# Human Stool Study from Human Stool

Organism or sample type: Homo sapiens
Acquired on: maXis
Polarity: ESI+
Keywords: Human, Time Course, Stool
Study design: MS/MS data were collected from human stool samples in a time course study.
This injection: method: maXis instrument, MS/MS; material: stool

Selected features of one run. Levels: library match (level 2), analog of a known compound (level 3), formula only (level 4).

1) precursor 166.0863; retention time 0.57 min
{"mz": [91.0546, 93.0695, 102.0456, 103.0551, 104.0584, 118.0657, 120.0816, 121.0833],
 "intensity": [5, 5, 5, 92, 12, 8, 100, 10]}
Assigned ions: 120.0816 C8H10N+, 118.0657 C8H8N+, 103.0551 C8H7+, 91.0546 C7H7+. Tentative: Phenylalanine (C9H11NO2, [M+H]+), NC(Cc1ccccc1)C(=O)O, or a close isomer.

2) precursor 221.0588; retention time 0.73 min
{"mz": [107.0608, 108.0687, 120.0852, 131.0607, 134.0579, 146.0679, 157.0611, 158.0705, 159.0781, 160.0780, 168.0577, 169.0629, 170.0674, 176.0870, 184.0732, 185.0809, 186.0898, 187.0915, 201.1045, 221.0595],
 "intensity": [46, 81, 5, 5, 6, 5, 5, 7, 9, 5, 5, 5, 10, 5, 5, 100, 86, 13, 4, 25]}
Fragment formulas: 185.0809 C10H9N4+, 158.0705 C9H8N3+, 131.0607 C8H7N2+, 107.0608 C6H7N2+. Ion C10H10ClN4+, likely [M+H]+ of C10H9ClN4; structure open.
Ranked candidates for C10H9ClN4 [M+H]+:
0.28 4-N-(6-chloropyridazin-3-yl)benzene-1,4-diamine, Nc1ccc(Nc2ccc(Cl)nn2)cc1
0.04 4-N-(5-chloropyrimidin-2-yl)benzene-1,4-diamine, Nc1ccc(Nc2ncc(Cl)cn2)cc1
0.03 Nc1ccc(Nc2nccc(Cl)n2)cc1 (in silico)
0.65 something else

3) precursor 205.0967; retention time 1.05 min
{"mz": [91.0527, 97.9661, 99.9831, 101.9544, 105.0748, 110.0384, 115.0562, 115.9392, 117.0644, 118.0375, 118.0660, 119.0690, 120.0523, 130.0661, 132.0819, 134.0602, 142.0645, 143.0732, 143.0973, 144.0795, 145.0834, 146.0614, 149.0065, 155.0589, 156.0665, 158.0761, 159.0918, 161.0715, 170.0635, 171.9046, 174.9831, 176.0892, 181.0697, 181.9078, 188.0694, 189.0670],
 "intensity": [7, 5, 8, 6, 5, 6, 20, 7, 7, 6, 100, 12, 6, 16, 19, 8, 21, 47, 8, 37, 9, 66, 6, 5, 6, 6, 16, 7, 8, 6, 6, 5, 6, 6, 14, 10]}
Peaks explained: 146.0614 C9H8NO+, 144.0795 C10H10N+, 142.0645 C10H8N+, 118.0660 C8H8N+. Level 3: C11H12N2O2 | [M+H]+ | Tryptophan or isomer | NC(Cc1c[nH]c2ccccc12)C(=O)O

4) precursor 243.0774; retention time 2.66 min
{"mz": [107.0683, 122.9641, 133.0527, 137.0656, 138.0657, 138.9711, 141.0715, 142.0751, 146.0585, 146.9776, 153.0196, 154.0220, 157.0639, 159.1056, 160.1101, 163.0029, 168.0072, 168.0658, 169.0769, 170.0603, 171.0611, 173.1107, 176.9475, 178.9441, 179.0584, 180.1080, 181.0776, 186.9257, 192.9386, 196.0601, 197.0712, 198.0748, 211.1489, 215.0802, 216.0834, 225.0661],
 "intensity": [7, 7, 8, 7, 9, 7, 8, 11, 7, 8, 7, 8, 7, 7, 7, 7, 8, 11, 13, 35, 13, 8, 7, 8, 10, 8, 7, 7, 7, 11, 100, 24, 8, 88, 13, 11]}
Fragment formulas: 215.0802 C12H11N2O2+, 197.0712 C12H9N2O+, 170.0603 C11H8NO+, 169.0769 C11H9N2+. Ion C13H11N2O3+, likely [M+H]+ of C13H10N2O3; structure open.
Ranked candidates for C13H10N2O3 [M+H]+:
0.08 Cc1nc(C(=O)O)cc2c1[nH]c1ccc(O)cc12 (in silico)
0.04 5-(6-hydroxy-1H-indol-3-yl)-1H-pyrrole-2-carboxylic acid, O=C(O)c1ccc(-c2c[nH]c3cc(O)ccc23)[nH]1
0.03 Cc1nc(C(=O)O)cc2c1[nH]c1cc(O)ccc12 (in silico)
0.03 5-(4-hydroxy-1H-indol-3-yl)-1H-pyrrole-2-carboxylic acid, O=C(O)c1ccc(-c2c[nH]c3cccc(O)c23)[nH]1
0.82 something else

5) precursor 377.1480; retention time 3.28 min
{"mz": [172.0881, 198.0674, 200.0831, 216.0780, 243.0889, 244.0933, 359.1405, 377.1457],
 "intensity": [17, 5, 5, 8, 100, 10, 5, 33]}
Main product ions: 216.0780 C11H10N3O2+, 198.0674 C11H8N3O+, 172.0881 C10H10N3+. [M+H]+ of C17H20N4O6: Riboflavin, Cc1cc2nc3c(=O)[nH]c(=O)nc-3n(CC(O)C(O)C(O)CO)c2cc1C. Likely class: Pteridines and derivatives.
Ranked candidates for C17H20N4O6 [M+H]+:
0.92 Riboflavin, Cc1cc2nc3c(=O)[nH]c(=O)nc-3n(CC(O)C(O)C(O)CO)c2cc1C
0.08 something else

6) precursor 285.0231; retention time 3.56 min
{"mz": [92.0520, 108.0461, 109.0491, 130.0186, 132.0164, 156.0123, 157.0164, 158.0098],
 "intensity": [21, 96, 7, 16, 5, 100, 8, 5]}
C10H9ClN4O2S, [M+H]+: Sulfachloropyridazine or an isomer (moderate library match). Nc1ccc(S(=O)(=O)Nc2ccc(Cl)nn2)cc1 The isomer Sulfaclozine (Nc1ccc(S(=O)(=O)Nc2cncc(Cl)n2)cc1) fits about as well.

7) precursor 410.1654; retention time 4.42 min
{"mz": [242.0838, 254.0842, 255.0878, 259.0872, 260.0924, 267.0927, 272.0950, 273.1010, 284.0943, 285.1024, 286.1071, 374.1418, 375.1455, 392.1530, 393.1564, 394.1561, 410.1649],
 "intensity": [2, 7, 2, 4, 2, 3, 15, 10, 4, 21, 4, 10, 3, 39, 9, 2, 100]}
Peaks explained: 392.1530 C23H22NO5+, 374.1418 C23H20NO4+, 272.0950 C15H14NO4+. Ion C23H24NO6+, likely [M+H]+ of C23H23NO6; structure open.

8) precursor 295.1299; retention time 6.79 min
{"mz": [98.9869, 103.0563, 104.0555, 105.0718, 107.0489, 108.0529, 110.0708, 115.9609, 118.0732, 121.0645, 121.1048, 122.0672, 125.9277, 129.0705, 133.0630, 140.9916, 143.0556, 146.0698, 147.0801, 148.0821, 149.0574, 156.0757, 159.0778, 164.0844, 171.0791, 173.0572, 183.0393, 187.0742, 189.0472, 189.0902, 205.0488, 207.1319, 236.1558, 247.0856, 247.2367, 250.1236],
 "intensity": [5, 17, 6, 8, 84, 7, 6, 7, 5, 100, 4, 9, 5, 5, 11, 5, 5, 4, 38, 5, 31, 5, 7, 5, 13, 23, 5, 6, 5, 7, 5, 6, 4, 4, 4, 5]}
Fragments: 171.0791 C12H11O+, 147.0801 C10H11O+, 133.0630 C9H9O+, 121.0645 C8H9O+, 107.0489 C7H7O+, 105.0718 C8H9+. The ion is C19H19O3+.

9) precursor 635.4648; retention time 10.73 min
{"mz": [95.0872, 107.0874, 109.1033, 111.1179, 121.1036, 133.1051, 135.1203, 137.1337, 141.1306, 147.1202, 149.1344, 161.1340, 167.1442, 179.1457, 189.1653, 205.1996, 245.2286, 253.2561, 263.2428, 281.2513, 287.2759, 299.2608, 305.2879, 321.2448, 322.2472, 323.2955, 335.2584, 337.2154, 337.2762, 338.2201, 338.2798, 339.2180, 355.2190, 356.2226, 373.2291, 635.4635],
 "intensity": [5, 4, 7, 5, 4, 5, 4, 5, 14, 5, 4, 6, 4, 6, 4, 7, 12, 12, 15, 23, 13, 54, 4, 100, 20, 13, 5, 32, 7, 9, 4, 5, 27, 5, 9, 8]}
Level 4: C32H57F2N10O+.

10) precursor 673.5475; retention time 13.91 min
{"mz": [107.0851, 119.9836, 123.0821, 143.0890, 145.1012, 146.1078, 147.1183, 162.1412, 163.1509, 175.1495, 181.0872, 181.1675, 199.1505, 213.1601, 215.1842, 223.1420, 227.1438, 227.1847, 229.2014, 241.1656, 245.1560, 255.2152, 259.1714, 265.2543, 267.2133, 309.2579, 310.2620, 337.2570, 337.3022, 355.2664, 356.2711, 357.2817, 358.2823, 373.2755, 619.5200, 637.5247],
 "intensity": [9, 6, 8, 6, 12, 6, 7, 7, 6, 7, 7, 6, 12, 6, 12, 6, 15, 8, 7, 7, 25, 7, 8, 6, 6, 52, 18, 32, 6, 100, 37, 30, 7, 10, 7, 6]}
Peaks explained: 357.2817 C24H37O2+, 355.2664 C24H35O2+, 337.2570 C17H37O6+, 309.2579 C23H33+. Ion C42H73O6+, likely [M+H]+ of C42H72O6; structure open. Likely class: Steroids and steroid derivatives.
Ranked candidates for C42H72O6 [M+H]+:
0.09 CCCCCCC(O)CCCCCCCCCCC(=O)OC1CCC2(C)C(CCC3C2CC(=O)C2(C)C(C(C)CCC(=O)O)CCC32)C1 (in silico)
0.07 CCCCCCCCC=CCCCCCCCC(=O)OC1CCC2(C)C(C1)CC(O)C1C2CC(O)C2(C)C(C(C)CCC(=O)O)CCC12
0.84 something else
